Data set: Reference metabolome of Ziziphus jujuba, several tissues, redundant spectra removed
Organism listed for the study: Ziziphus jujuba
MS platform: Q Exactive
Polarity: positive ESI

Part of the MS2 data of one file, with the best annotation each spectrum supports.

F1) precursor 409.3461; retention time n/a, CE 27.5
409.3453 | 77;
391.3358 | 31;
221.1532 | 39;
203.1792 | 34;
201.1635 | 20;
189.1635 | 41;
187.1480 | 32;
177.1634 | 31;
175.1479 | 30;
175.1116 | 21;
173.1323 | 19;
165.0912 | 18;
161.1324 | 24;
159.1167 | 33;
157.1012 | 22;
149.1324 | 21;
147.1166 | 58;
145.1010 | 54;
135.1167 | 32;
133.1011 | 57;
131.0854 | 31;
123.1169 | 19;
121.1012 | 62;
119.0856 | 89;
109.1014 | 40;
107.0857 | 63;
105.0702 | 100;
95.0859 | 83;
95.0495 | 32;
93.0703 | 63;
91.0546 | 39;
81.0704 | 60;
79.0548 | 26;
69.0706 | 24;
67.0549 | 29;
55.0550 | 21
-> Main product ions: 119.0856 C9H11+, 105.0702 C8H9+, 95.0859 C7H11+. Ion formula C29H45O+; adduct and structure open. (p = 0.99)

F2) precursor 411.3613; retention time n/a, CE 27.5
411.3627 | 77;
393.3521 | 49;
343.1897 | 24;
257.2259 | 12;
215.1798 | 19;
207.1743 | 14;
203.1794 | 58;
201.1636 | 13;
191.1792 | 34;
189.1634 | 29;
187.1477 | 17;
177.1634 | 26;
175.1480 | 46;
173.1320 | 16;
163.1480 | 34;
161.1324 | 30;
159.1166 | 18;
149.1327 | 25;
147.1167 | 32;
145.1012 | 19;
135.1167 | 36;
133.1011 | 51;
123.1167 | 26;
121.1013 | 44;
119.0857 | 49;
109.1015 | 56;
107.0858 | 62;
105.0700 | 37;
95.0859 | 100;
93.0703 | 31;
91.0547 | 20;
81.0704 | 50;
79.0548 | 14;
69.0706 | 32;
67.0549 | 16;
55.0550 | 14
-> Peaks explained: 203.1794 C15H23+, 109.1015 C8H13+, 107.0858 C8H11+, 95.0859 C7H11+. Ion formula C29H47O+; adduct and structure open. (p = 1.00)

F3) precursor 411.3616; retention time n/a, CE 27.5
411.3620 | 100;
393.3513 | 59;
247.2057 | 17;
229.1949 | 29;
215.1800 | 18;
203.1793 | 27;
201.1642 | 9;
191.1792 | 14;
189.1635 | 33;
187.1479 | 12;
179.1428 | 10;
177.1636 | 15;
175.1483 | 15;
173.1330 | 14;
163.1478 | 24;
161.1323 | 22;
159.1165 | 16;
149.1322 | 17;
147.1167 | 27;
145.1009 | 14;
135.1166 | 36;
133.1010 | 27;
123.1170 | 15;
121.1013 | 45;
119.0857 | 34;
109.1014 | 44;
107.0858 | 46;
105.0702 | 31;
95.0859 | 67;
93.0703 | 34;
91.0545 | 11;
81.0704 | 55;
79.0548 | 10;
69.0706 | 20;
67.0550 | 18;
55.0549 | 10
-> Fragment formulas: 393.3513 C29H45+, 95.0859 C7H11+. Ion formula C29H47O+; adduct and structure open. (p = 1.00)

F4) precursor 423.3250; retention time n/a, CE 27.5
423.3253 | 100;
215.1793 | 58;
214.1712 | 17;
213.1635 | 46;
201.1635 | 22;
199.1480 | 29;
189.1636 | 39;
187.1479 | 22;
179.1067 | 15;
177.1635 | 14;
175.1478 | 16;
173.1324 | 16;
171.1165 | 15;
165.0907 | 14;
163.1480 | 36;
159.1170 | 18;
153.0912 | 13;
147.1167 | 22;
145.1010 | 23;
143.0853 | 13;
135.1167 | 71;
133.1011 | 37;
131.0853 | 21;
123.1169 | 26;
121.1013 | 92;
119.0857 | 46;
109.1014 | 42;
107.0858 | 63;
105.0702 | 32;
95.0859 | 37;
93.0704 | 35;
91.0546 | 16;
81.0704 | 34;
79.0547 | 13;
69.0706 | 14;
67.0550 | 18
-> Assigned ions: 135.1167 C10H15+, 121.1013 C9H13+. Ion formula C29H43O2+; adduct and structure open. Likely class: Prenol lipids. (p = 1.00)

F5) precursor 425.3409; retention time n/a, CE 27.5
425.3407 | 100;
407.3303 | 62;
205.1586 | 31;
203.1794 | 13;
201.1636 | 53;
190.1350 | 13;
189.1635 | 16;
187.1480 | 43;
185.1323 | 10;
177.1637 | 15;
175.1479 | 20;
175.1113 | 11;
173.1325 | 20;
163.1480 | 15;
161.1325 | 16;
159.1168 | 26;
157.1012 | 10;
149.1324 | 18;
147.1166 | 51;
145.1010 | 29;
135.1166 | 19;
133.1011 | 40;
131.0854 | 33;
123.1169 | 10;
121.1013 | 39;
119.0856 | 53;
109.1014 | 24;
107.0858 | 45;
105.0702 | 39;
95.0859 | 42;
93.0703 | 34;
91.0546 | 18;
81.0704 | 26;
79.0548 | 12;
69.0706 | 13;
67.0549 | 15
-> Assigned ions: 407.3303 C29H43O+, 201.1636 C15H21+, 119.0856 C9H11+. Level 3: related to the [M+H-H2O]+ ion of Asiatic Acid, CC1CCC2(C(=O)O)CCC3(C)C(=CCC4C5(C)CC(O)C(O)C(C)(CO)C5CCC43C)C2C1C, with -CH2O2 (-46.0055 Da). 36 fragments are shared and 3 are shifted. Ion formula C29H45O2+. Treat the relationship as a lead only.
